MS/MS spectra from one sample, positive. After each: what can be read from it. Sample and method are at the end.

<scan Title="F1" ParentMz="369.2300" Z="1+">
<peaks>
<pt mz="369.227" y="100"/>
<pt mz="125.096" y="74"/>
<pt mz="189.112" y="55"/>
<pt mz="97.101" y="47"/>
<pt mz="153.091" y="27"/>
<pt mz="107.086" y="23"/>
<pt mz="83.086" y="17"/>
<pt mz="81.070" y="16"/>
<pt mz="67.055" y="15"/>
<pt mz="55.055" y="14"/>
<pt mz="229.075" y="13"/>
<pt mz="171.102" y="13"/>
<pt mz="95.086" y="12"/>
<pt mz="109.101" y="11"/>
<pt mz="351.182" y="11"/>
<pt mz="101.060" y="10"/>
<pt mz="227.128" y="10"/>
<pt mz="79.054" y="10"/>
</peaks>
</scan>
Ion formula C20H33O6+; adduct and structure open. Eluted at 228 s.
Annotated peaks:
  55.055 C4H7+
  67.055 C5H7+
  79.054 C6H7+
  81.070 C6H9+
  83.086 C6H11+
  95.086 C7H11+
  97.101 C7H13+
  101.060 C5H9O2+
  107.086 C8H11+
  109.101 C8H13+
  153.091 C9H13O2+
  171.102 C9H15O3+
  189.112 C9H17O4+
  227.128 C12H19O4+
  369.227 C20H33O6+ (precursor)

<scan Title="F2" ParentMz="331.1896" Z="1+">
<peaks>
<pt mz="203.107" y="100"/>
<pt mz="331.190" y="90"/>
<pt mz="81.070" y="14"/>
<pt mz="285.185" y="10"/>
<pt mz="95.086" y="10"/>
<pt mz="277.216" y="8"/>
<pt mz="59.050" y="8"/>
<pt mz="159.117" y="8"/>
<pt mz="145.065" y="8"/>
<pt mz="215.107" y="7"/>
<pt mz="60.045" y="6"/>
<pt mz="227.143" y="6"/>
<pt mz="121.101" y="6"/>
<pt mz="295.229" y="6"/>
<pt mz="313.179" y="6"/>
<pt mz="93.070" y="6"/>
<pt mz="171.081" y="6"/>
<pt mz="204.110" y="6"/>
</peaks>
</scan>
Ion formula C20H27O4+; adduct and structure open. Likely class: Prenol lipids. Eluted at 240 s.
Annotated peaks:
  59.050 C3H7O+
  81.070 C6H9+
  93.070 C7H9+
  95.086 C7H11+
  145.065 C10H9O+
  159.117 C12H15+
  171.081 C12H11O+
  203.107 C13H15O2+
  215.107 C14H15O2+
  227.143 C16H19O+
  285.185 C19H25O2+
  313.179 C20H25O3+
  331.190 C20H27O4+ (precursor)

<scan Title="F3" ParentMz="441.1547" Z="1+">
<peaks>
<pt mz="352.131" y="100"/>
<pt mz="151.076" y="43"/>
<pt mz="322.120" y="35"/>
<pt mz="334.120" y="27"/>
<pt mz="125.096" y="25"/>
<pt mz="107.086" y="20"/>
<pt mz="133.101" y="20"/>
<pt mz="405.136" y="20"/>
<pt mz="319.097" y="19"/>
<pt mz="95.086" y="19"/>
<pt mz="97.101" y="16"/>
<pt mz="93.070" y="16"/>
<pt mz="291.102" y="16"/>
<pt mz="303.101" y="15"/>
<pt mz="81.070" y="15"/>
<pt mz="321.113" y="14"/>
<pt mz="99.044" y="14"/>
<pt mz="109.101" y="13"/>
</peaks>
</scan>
Ion formula probably C24H25O8+. Eluted at 243 s.
Annotated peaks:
  81.070 C6H9+
  93.070 C7H9+
  95.086 C7H11+
  97.101 C7H13+
  99.044 C5H7O2+
  107.086 C8H11+
  109.101 C8H13+
  151.076 C9H11O2+
  291.102 C19H15O3+
  303.101 C20H15O3+
  319.097 C20H15O4+
  321.113 C20H17O4+
  322.120 C20H18O4+•
  334.120 C21H18O4+•
  352.131 C21H20O5+•
  405.136 C24H21O6+

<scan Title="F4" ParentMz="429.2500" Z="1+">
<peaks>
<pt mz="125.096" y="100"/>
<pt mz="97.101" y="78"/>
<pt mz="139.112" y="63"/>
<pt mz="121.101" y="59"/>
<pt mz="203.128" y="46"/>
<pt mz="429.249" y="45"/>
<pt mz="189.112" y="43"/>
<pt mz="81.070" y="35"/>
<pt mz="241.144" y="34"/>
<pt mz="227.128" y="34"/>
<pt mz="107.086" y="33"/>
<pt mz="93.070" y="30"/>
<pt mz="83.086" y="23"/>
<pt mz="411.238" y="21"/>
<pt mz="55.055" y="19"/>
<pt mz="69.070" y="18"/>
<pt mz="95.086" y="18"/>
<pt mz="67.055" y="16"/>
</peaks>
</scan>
Ion formula C22H37O8+; adduct and structure open. Eluted at 254 s.
Annotated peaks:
  55.055 C4H7+
  67.055 C5H7+
  69.070 C5H9+
  81.070 C6H9+
  83.086 C6H11+
  93.070 C7H9+
  95.086 C7H11+
  97.101 C7H13+
  107.086 C8H11+
  139.112 C9H15O+
  189.112 C9H17O4+
  203.128 C10H19O4+
  227.128 C12H19O4+
  241.144 C13H21O4+
  411.238 C22H35O7+
  429.249 C22H37O8+ (precursor)

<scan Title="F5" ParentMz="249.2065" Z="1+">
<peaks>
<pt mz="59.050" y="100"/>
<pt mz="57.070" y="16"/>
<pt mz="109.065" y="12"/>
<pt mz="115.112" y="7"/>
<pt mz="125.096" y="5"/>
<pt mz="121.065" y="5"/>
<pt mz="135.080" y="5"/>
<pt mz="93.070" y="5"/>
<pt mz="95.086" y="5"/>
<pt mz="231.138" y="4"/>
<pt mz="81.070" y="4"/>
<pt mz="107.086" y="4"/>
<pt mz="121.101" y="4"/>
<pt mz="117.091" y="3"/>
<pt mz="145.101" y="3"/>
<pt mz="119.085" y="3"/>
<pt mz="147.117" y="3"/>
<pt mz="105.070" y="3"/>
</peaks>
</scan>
Likely formula C13H28O4 ([M+H]+, ion C13H29O4+). Eluted at 239 s.
Annotated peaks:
  57.070 C4H9+
  59.050 C3H7O+
  93.070 C7H9+
  95.086 C7H11+
  109.065 C7H9O+
  115.112 C7H15O+

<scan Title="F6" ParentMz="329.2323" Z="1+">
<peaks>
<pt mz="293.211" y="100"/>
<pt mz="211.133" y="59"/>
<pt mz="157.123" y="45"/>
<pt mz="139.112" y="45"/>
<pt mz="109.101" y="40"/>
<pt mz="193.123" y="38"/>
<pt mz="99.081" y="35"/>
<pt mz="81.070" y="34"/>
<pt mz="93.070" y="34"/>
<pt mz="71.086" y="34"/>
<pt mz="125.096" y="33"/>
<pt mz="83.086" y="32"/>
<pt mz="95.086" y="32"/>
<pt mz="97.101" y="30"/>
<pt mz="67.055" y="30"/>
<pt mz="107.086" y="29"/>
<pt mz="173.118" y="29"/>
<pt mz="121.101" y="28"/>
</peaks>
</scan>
Likely formula C18H32O5 ([M+H]+, ion C18H33O5+). Eluted at 245 s.
Annotated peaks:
  67.055 C5H7+
  71.086 C5H11+
  81.070 C6H9+
  83.086 C6H11+
  93.070 C7H9+
  95.086 C7H11+
  97.101 C7H13+
  99.081 C6H11O+
  107.086 C8H11+
  109.101 C8H13+
  139.112 C9H15O+
  157.123 C9H17O2+
  173.118 C9H17O3+
  211.133 C12H19O3+
  293.211 C18H29O3+

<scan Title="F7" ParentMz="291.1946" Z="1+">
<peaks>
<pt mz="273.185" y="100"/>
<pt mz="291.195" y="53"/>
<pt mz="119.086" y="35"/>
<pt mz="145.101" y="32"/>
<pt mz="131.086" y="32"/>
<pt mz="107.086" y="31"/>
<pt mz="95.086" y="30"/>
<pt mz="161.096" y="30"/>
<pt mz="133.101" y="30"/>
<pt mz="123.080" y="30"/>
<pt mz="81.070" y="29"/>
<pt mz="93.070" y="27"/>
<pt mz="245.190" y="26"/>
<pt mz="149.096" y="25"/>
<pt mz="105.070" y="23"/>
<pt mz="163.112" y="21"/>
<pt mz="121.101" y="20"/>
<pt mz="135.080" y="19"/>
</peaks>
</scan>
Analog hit: FA 18:2;O3 | [M+H-2H2O]+ | delta -2.0157 | -H2. Ion formula C18H27O3+. The formula is firmer than the structure. Eluted at 235 s.
Annotated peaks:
  81.070 C6H9+
  93.070 C7H9+
  95.086 C7H11+
  105.070 C8H9+
  107.086 C8H11+
  119.086 C9H11+
  131.086 C10H11+
  135.080 C9H11O+
  145.101 C11H13+
  149.096 C10H13O+
  161.096 C11H13O+
  163.112 C11H15O+
  245.190 C17H25O+
  273.185 C18H25O2+
  291.195 C18H27O3+ (precursor)

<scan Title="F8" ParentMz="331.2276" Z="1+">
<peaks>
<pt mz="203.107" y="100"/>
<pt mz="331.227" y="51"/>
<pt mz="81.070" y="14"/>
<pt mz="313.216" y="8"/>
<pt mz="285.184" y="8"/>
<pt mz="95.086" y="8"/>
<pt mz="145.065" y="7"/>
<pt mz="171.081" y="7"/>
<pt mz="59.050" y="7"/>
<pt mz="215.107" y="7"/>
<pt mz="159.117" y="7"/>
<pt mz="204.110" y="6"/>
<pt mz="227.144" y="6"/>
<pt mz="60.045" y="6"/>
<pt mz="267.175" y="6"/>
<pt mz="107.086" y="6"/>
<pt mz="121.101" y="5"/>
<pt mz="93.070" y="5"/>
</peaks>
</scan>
Ion formula C21H31O3+; adduct and structure open. Eluted at 239 s.
Annotated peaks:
  59.050 C3H7O+
  81.070 C6H9+
  93.070 C7H9+
  95.086 C7H11+
  107.086 C8H11+
  145.065 C10H9O+
  159.117 C12H15+
  171.081 C12H11O+
  203.107 C13H15O2+
  215.107 C14H15O2+
  227.144 C16H19O+
  267.175 C19H23O+
  285.184 C19H25O2+
  313.216 C21H29O2+
  331.227 C21H31O3+ (precursor)

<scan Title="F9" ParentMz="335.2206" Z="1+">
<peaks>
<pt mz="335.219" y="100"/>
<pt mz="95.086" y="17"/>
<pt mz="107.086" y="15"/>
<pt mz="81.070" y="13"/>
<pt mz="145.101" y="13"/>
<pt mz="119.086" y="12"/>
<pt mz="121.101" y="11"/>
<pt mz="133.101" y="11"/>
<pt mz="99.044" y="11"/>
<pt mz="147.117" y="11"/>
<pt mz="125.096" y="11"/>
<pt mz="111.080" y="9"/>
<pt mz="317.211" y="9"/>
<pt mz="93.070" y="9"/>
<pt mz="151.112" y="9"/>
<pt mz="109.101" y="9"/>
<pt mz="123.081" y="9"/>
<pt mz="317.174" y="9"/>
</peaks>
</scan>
Not annotated. Eluted at 228 s.

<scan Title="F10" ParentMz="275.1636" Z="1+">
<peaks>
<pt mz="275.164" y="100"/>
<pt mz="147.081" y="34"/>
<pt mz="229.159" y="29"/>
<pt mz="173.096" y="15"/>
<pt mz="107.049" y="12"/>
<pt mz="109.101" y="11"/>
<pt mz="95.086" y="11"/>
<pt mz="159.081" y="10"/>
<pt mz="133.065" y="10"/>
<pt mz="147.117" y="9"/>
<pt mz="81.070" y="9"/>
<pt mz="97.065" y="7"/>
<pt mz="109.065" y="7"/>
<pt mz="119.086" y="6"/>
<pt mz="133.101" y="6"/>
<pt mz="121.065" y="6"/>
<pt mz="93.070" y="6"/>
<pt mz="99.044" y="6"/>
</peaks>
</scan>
Likely formula C17H22O3 ([M+H]+, ion C17H23O3+). Eluted at 241 s.
Annotated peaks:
  81.070 C6H9+
  93.070 C7H9+
  95.086 C7H11+
  97.065 C6H9O+
  99.044 C5H7O2+
  107.049 C7H7O+
  109.065 C7H9O+
  109.101 C8H13+
  119.086 C9H11+
  121.065 C8H9O+
  133.065 C9H9O+
  147.081 C10H11O+
  147.117 C11H15+
  159.081 C11H11O+
  173.096 C12H13O+
  229.159 C16H21O+
  275.164 C17H23O3+ (precursor)
Possible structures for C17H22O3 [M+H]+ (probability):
  48% Podocarpic acid, CC1(C(=O)O)CCCC2(C)c3cc(O)ccc3CCC12
  3% CC1(C(=O)O)CCCC2(C)C3C=CC(=O)C=C3CCC12 (in silico)
  49% not listed

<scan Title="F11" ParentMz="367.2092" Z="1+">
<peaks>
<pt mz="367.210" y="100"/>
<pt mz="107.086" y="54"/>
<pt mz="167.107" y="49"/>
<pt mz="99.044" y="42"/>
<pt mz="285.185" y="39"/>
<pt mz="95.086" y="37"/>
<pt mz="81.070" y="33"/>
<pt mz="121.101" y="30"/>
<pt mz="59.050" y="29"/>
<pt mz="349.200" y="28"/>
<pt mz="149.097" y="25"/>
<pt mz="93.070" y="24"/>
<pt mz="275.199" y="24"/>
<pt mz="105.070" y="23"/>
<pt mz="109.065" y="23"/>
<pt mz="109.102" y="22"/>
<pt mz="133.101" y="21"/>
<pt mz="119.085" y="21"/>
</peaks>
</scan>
Ion formula C20H31O6+; adduct and structure open. This ion alone may not settle the call. Eluted at 254 s.
Annotated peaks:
  59.050 C3H7O+
  81.070 C6H9+
  93.070 C7H9+
  95.086 C7H11+
  99.044 C5H7O2+
  105.070 C8H9+
  107.086 C8H11+
  109.065 C7H9O+
  109.102 C8H13+
  119.085 C9H11+
  149.097 C10H13O+
  167.107 C10H15O2+
  275.199 C18H27O2+
  285.185 C19H25O2+
  349.200 C20H29O5+
  367.210 C20H31O6+ (precursor)

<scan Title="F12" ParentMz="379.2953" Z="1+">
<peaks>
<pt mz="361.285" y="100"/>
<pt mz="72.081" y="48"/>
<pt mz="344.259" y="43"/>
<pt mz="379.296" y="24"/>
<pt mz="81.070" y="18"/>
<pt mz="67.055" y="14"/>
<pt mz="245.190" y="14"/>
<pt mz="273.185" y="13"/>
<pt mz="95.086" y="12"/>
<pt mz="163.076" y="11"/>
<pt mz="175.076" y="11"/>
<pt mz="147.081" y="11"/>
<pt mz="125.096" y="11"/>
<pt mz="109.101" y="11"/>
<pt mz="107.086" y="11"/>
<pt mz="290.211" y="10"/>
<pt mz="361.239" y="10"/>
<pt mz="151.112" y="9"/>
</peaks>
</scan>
Likely formula C22H38N2O3 ([M+H]+, ion C22H39N2O3+). Eluted at 238 s.
Annotated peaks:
  67.055 C5H7+
  72.081 C4H10N+
  81.070 C6H9+
  95.086 C7H11+
  107.086 C8H11+
  109.101 C8H13+
  147.081 C10H11O+
  151.112 C10H15O+
  163.076 C10H11O2+
  175.076 C11H11O2+
  245.190 C17H25O+
  290.211 C18H28NO2+
  344.259 C22H34NO2+
  361.285 C22H37N2O2+
  379.296 C22H39N2O3+ (precursor)

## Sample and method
Species: Homo sapiens
Acquired on: Q Exactive
Method: C18 positive ESI, Q Exactive
Extract: ethanol-water (9:1)
Clinical group: healthy
Material: oral cavity
Data set: Amerindians UrbanizationGradient
